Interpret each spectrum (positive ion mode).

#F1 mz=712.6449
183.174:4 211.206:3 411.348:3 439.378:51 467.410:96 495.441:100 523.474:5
Lipid: TG 40:0 (C43H82O6, [M+NH4]+). tR 21.7 min.
Peak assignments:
- 523.474 = C33H63O4+
- 495.441 = C31H59O4+
- 467.410 = C29H55O4+
- 439.378 = C27H51O4+
- 183.174 = C12H23O+

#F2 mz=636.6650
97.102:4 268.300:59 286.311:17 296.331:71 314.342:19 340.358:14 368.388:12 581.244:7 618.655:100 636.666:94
Likely formula C42H85NO2 ([M+H]+, ion C42H86NO2+). tR 21.7 min.
Chance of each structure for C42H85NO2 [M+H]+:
- N-[(2S,3R)-3-hydroxyoctadecan-2-yl]tetracosanamide, CCCCCCCCCCCCCCCCCCCCCCCC(=O)NC(C)C(O)CCCCCCCCCCCCCCC, p=0.52
- N-(1-hydroxyoctadecan-2-yl)tetracosanamide, CCCCCCCCCCCCCCCCCCCCCCCC(=O)NC(CO)CCCCCCCCCCCCCCCC, p=0.05
- other, p=0.43
Peak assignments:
- 636.666 = precursor
- 618.655 = C42H84NO+ (loss of H2O)
- 368.388 = C24H50NO+
- 340.358 = C22H46NO+
- 314.342 = C20H44NO+
- 296.331 = C20H42N+
- 286.311 = C18H40NO+
- 268.300 = C18H38N+

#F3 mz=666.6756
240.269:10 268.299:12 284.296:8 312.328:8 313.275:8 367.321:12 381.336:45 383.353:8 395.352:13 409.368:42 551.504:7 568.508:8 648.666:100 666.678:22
Lipid Cer 43:0;O2 (C43H87NO3, [M+H]+); chains and positions are not fixed. tR 21.7 min.
Peak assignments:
- 666.678 = precursor
- 648.666 = C43H86NO2+ (loss of H2O)
- 383.353 = C24H47O3+
- 313.275 = C19H37O3+
- 284.296 = C18H38NO+
- 268.299 = C18H38N+
- 240.269 = C16H34N+

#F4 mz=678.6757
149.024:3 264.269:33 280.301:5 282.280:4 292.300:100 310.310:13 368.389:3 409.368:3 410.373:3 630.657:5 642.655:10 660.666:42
Lipid: Cer 44:1;O2 (C44H87NO3, [M+H]+). tR 21.8 min.
Peak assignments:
- 660.666 = C44H86NO2+ (loss of H2O)
- 642.655 = C44H84NO+ (loss of 2 H2O)
- 630.657 = C43H84NO+ (loss of CH4O2)
- 310.310 = C20H40NO+
- 292.300 = C20H38N+
- 282.280 = C18H36NO+
- 280.301 = C19H38N+
- 264.269 = C18H34N+

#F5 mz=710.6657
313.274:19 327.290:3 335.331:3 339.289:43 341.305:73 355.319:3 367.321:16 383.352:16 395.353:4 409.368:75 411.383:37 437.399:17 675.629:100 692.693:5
DG 41:1, C44H84O5, [M+NH4]+; diacylglycerol by its class-specific fragments. tR 21.8 min.
Peak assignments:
- 675.629 = C44H83O4+ (loss of H2O + NH3)
- 437.399 = C28H53O3+
- 411.383 = C26H51O3+
- 409.368 = C26H49O3+
- 383.352 = C24H47O3+
- 367.321 = C23H43O3+
- 341.305 = C21H41O3+
- 339.289 = C21H39O3+
- 313.274 = C19H37O3+

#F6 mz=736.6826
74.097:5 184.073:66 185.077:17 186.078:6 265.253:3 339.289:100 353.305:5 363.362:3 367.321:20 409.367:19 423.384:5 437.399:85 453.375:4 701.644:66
diacylglycerol; DG 18:1_25:1; C46H86O5; [M+NH4]+. Chain lengths come from the fragments; sn-positions and double-bond positions are open. tR 21.8 min.
Peak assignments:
- 701.644 = C46H85O4+ (loss of H2O + NH3)
- 437.399 = C28H53O3+
- 423.384 = C27H51O3+
- 409.367 = C26H49O3+
- 367.321 = C23H43O3+
- 353.305 = C22H41O3+
- 339.289 = C21H39O3+
- 74.097 = C4H12N+

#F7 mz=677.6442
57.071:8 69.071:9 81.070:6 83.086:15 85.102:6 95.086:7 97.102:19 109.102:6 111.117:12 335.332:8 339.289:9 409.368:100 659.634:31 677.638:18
Composition C44H85O4+; not identified further. tR 21.8 min.
Peak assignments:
- 677.638 = precursor
- 659.634 = C44H83O3+ (loss of H2O)
- 409.368 = C26H49O3+
- 339.289 = C21H39O3+
- 335.332 = C23H43O+
- 111.117 = C8H15+
- 109.102 = C8H13+
- 97.102 = C7H13+
- 95.086 = C7H11+
- 85.102 = C6H13+
- 83.086 = C6H11+
- 81.070 = C6H9+
- 69.071 = C5H9+
- 57.071 = C4H9+

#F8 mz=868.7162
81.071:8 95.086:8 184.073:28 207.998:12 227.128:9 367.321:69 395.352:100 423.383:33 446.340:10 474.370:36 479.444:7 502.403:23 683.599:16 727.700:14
Composition C51H99NO7P+; not identified further. tR 21.8 min.
Peak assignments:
- 502.403 = C28H57NO4P+
- 479.444 = C31H59O3+
- 474.370 = C26H53NO4P+
- 423.383 = C27H51O3+
- 395.352 = C25H47O3+
- 367.321 = C23H43O3+
- 227.128 = C12H19O4+
- 95.086 = C7H11+
- 81.071 = C6H9+

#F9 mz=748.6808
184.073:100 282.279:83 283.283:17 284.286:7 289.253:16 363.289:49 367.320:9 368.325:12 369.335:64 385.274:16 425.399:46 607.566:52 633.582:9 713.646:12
Precursor ion composition C47H90NO5+; no structure assigned. tR 21.8 min.
Peak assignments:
- 713.646 = C47H85O4+ (loss of H2O + NH3)
- 633.582 = C41H77O4+
- 607.566 = C39H75O4+
- 425.399 = C27H53O3+
- 385.274 = C25H37O3+
- 369.335 = C23H45O3+
- 367.320 = C23H43O3+
- 363.289 = C23H39O3+
- 289.253 = C20H33O+
- 282.279 = C18H36NO+

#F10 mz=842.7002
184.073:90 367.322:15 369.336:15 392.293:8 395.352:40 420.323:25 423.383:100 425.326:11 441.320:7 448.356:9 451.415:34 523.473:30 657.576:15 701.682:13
Composition C49H97NO7P+; not identified further. tR 21.8 min.
Peak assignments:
- 701.682 = C47H89O3+
- 523.473 = C33H63O4+
- 451.415 = C29H55O3+
- 423.383 = C27H51O3+
- 420.323 = C22H47NO4P+
- 395.352 = C25H47O3+
- 369.336 = C23H45O3+
- 367.322 = C23H43O3+

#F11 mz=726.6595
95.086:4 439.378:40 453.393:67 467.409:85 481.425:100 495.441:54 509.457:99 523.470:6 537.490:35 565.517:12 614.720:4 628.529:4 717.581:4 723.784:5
triacylglycerol; TG 41:0; C44H84O6; [M+NH4]+. tR 21.9 min.
Peak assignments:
- 565.517 = C36H69O4+
- 537.490 = C34H65O4+
- 523.470 = C33H63O4+
- 509.457 = C32H61O4+
- 495.441 = C31H59O4+
- 481.425 = C30H57O4+
- 467.409 = C29H55O4+
- 453.393 = C28H53O4+
- 439.378 = C27H51O4+

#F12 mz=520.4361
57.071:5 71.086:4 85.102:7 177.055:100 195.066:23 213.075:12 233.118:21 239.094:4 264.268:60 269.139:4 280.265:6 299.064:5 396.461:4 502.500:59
Composition C32H58NO4+; not identified further. Class: Cinnamic acids and derivatives. tR 21.9 min.
Peak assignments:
- 264.268 = C18H34N+
- 233.118 = C14H17O3+
- 195.066 = C10H11O4+
- 177.055 = C10H9O3+
- 85.102 = C6H13+
- 71.086 = C5H11+
- 57.071 = C4H9+

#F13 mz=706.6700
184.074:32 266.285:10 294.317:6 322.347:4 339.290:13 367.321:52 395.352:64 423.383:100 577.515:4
Level 4: C45H88NO4+. tR 22.0 min.
Peak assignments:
- 423.383 = C27H51O3+
- 395.352 = C25H47O3+
- 367.321 = C23H43O3+
- 339.290 = C21H39O3+

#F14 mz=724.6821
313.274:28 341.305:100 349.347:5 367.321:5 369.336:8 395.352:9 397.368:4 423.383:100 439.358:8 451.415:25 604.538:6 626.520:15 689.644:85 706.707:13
[M+NH4]+ of DG 18:0_24:1, C45H86O5 (rule-based lipid annotation). tR 22.0 min.
Peak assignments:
- 689.644 = C45H85O4+ (loss of H2O + NH3)
- 451.415 = C29H55O3+
- 423.383 = C27H51O3+
- 397.368 = C25H49O3+
- 395.352 = C25H47O3+
- 369.336 = C23H45O3+
- 367.321 = C23H43O3+
- 349.347 = C24H45O+
- 341.305 = C21H41O3+
- 313.274 = C19H37O3+

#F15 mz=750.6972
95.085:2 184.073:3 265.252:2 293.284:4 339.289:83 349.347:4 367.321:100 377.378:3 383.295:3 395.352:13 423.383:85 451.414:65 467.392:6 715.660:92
DG 44:2, C47H88O5, [M+NH4]+; diacylglycerol by its class-specific fragments. tR 22.0 min.
Peak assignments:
- 715.660 = C47H87O4+ (loss of H2O + NH3)
- 451.414 = C29H55O3+
- 423.383 = C27H51O3+
- 395.352 = C25H47O3+
- 367.321 = C23H43O3+
- 339.289 = C21H39O3+

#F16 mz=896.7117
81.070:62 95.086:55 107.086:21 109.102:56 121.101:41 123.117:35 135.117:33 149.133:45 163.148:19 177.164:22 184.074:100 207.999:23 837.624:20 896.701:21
Lipid: PC 44:3 (C52H98NO8P, [M+H]+). tR 22.0 min.
Peak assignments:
- 896.701 = precursor
- 177.164 = C13H21+
- 163.148 = C12H19+
- 149.133 = C11H17+
- 135.117 = C10H15+
- 123.117 = C9H15+
- 121.101 = C9H13+
- 109.102 = C8H13+
- 107.086 = C8H11+
- 95.086 = C7H11+
- 81.070 = C6H9+

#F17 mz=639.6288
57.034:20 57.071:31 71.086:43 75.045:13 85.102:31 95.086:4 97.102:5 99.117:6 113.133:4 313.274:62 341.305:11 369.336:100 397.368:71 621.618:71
Composition C41H83O4+; not identified further. tR 22.1 min.
Peak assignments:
- 621.618 = C41H81O3+ (loss of H2O)
- 397.368 = C25H49O3+
- 369.336 = C23H45O3+
- 341.305 = C21H41O3+
- 313.274 = C19H37O3+
- 113.133 = C8H17+
- 99.117 = C7H15+
- 97.102 = C7H13+
- 95.086 = C7H11+
- 85.102 = C6H13+
- 75.045 = C3H7O2+
- 71.086 = C5H11+
- 57.071 = C4H9+
- 57.034 = C3H5O+

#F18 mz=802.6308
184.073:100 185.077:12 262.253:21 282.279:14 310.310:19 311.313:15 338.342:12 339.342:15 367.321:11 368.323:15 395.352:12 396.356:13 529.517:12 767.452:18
Lipid: PC 37:1 (C45H88NO8P, [M+H]+). tR 22.2 min.
Peak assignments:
- 395.352 = C25H47O3+
- 367.321 = C23H43O3+
- 338.342 = C22H44NO+
- 310.310 = C20H40NO+
- 282.279 = C18H36NO+
- 262.253 = C18H32N+

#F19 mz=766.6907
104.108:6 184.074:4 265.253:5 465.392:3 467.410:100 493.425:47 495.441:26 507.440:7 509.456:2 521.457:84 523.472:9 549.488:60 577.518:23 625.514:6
Lipid: TG 44:1 (C47H88O6, [M+NH4]+). tR 22.2 min.
Peak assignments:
- 577.518 = C37H69O4+
- 549.488 = C35H65O4+
- 523.472 = C33H63O4+
- 521.457 = C33H61O4+
- 507.440 = C32H59O4+
- 495.441 = C31H59O4+
- 493.425 = C31H57O4+
- 467.410 = C29H55O4+
- 265.253 = C18H33O+

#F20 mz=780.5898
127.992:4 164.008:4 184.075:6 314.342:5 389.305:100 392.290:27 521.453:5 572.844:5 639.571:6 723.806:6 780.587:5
Composition C45H83NO7P+; not identified further. Class: Glycerophospholipids. tR 22.2 min.
Peak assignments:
- 780.587 = precursor
- 639.571 = C43H75O3+
- 392.290 = C24H40O4+•
- 389.305 = C25H41O3+
- 314.342 = C20H44NO+

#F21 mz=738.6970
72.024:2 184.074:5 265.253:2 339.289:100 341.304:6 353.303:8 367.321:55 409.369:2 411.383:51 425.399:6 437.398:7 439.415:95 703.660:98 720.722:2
Fragments are those of a diacylglycerol. Mass fits DG 43:1, C46H88O5, as [M+NH4]+. tR 22.3 min.
Peak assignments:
- 703.660 = C46H87O4+ (loss of H2O + NH3)
- 439.415 = C28H55O3+
- 437.398 = C28H53O3+
- 425.399 = C27H53O3+
- 411.383 = C26H51O3+
- 367.321 = C23H43O3+
- 341.304 = C21H41O3+
- 339.289 = C21H39O3+

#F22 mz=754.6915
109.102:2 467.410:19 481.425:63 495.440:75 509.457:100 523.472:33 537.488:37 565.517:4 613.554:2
Level 3: TG 43:0 | C46H88O6 | [M+NH4]+. tR 22.3 min.
Peak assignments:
- 565.517 = C36H69O4+
- 537.488 = C34H65O4+
- 523.472 = C33H63O4+
- 509.457 = C32H61O4+
- 495.440 = C31H59O4+
- 481.425 = C30H57O4+
- 467.410 = C29H55O4+

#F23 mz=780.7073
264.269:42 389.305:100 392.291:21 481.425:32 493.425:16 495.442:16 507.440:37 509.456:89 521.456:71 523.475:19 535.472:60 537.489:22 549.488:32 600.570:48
Composition C48H94NO6+; not identified further. Class: Glycerolipids. tR 22.4 min.
Peak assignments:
- 549.488 = C35H65O4+
- 537.489 = C34H65O4+
- 535.472 = C34H63O4+
- 521.456 = C33H61O4+
- 509.456 = C32H61O4+
- 507.440 = C32H59O4+
- 495.442 = C31H59O4+
- 493.425 = C31H57O4+
- 481.425 = C30H57O4+
- 392.291 = C24H40O4+•
- 389.305 = C25H41O3+
- 264.269 = C18H34N+

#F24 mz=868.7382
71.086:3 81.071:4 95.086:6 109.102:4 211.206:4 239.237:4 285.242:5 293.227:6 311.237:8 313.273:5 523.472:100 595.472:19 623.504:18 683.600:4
Lipid: TG 52:6 (C55H94O6, [M+NH4]+). tR 22.4 min.
Peak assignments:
- 623.504 = C41H67O4+
- 595.472 = C39H63O4+
- 523.472 = C33H63O4+
- 313.273 = C19H37O3+
- 311.237 = C22H31O+
- 293.227 = C22H29+
- 285.242 = C17H33O3+
- 239.237 = C16H31O+
- 211.206 = C14H27O+
- 109.102 = C8H13+
- 95.086 = C7H11+

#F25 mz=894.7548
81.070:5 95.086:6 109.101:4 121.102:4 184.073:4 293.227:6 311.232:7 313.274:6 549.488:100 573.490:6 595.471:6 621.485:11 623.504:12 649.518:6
Lipid: TG 54:7 (C57H96O6, [M+NH4]+). tR 22.4 min.
Peak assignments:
- 649.518 = C43H69O4+
- 623.504 = C41H67O4+
- 621.485 = C41H65O4+
- 595.471 = C39H63O4+
- 573.490 = C37H65O4+
- 549.488 = C35H65O4+
- 313.274 = C19H37O3+
- 293.227 = C22H29+
- 109.101 = C8H13+
- 95.086 = C7H11+
- 81.070 = C6H9+

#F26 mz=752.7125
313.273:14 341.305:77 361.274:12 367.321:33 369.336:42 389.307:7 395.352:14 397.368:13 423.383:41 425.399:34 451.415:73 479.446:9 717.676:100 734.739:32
Fragments are those of a diacylglycerol. Mass fits DG 44:1, C47H90O5, as [M+NH4]+. tR 22.4 min.
Peak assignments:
- 717.676 = C47H89O4+ (loss of H2O + NH3)
- 479.446 = C31H59O3+
- 451.415 = C29H55O3+
- 425.399 = C27H53O3+
- 423.383 = C27H51O3+
- 397.368 = C25H49O3+
- 395.352 = C25H47O3+
- 369.336 = C23H45O3+
- 367.321 = C23H43O3+
- 361.274 = C23H37O3+
- 341.305 = C21H41O3+
- 313.273 = C19H37O3+

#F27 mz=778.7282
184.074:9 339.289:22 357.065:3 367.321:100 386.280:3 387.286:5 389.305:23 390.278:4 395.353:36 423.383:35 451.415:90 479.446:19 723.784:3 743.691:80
Likely formula C49H92O5 ([M+NH4]+, ion C49H96NO5+). Class: Glycerolipids. tR 22.4 min.
Peak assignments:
- 743.691 = C49H91O4+ (loss of H2O + NH3)
- 479.446 = C31H59O3+
- 451.415 = C29H55O3+
- 423.383 = C27H51O3+
- 395.353 = C25H47O3+
- 389.305 = C25H41O3+
- 367.321 = C23H43O3+
- 339.289 = C21H39O3+

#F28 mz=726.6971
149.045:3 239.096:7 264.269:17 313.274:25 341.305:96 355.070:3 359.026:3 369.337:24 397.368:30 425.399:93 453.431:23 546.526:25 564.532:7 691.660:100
Level 3: DG 18:0_24:0 | C45H88O5 | [M+NH4]+. tR 22.4 min.
Peak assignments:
- 691.660 = C45H87O4+ (loss of H2O + NH3)
- 453.431 = C29H57O3+
- 425.399 = C27H53O3+
- 397.368 = C25H49O3+
- 369.337 = C23H45O3+
- 341.305 = C21H41O3+
- 313.274 = C19H37O3+
- 264.269 = C18H34N+

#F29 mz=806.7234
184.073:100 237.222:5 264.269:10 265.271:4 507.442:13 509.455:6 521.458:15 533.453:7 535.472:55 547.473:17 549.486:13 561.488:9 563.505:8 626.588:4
triacylglycerol; TG 47:2; C50H92O6; [M+NH4]+. tR 22.5 min.
Peak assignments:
- 563.505 = C36H67O4+
- 561.488 = C36H65O4+
- 549.486 = C35H65O4+
- 547.473 = C35H63O4+
- 535.472 = C34H63O4+
- 521.458 = C33H61O4+
- 509.455 = C32H61O4+
- 507.442 = C32H59O4+
- 264.269 = C18H34N+
- 237.222 = C16H29O+

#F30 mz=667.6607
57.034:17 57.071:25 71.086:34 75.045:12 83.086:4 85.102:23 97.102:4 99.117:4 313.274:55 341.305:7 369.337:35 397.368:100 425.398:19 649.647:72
Composition C43H87O4+; not identified further. tR 22.5 min.
Peak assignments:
- 649.647 = C43H85O3+ (loss of H2O)
- 425.398 = C27H53O3+
- 397.368 = C25H49O3+
- 369.337 = C23H45O3+
- 341.305 = C21H41O3+
- 313.274 = C19H37O3+
- 99.117 = C7H15+
- 85.102 = C6H13+
- 75.045 = C3H7O2+
- 71.086 = C5H11+
- 57.071 = C4H9+
- 57.034 = C3H5O+

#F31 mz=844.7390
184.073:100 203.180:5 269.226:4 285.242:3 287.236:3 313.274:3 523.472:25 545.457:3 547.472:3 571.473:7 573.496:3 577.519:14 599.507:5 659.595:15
Lipid: TG 50:4 (C53H94O6, [M+NH4]+). tR 22.5 min.
Peak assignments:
- 659.595 = C43H79O4+
- 577.519 = C37H69O4+
- 571.473 = C37H63O4+
- 523.472 = C33H63O4+
- 203.180 = C15H23+

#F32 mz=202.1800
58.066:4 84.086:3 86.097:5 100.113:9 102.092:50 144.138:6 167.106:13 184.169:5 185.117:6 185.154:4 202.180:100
Composition C11H24NO2+; not identified further. tR 22.6 min.
Chance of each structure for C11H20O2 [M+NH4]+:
- Cyclohexyl isovalerate, CC(C)CC(=O)OC1CCCCC1, p=0.27
- other, p=0.73
Peak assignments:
- 202.180 = precursor
- 185.154 = C11H21O2+ (loss of NH3)
- 184.169 = C11H22NO+ (loss of H2O)
- 144.138 = C8H18NO+ (loss of C3H6O)
- 102.092 = C5H12NO+
- 100.113 = C6H14N+
- 86.097 = C5H12N+
- 58.066 = C3H8N+

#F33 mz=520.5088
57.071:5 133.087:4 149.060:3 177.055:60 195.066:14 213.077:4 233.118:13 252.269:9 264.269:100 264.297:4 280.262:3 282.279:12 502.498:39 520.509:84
Composition C34H66NO2+; not identified further. tR 22.7 min.
Peak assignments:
- 520.509 = precursor
- 502.498 = C34H64NO+ (loss of H2O)
- 282.279 = C18H36NO+
- 264.269 = C18H34N+
- 252.269 = C17H34N+
- 57.071 = C4H9+

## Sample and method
Species: Mus musculus
Instrument: Q Exactive
Preparation in this study: Mouse whole brain chloroform lipid extract diluted 3x; reverse phase LC, Q Exactive, positive electrospray, MS/MS with inclusion list at several collision energies.
Extract: chloroform lipid extract, 3x diluted
Material: whole brain
Genotype: wild type
Data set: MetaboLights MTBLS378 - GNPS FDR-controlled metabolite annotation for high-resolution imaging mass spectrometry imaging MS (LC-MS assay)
Tags: GNPS Metabolomics MetaboLights
Accession: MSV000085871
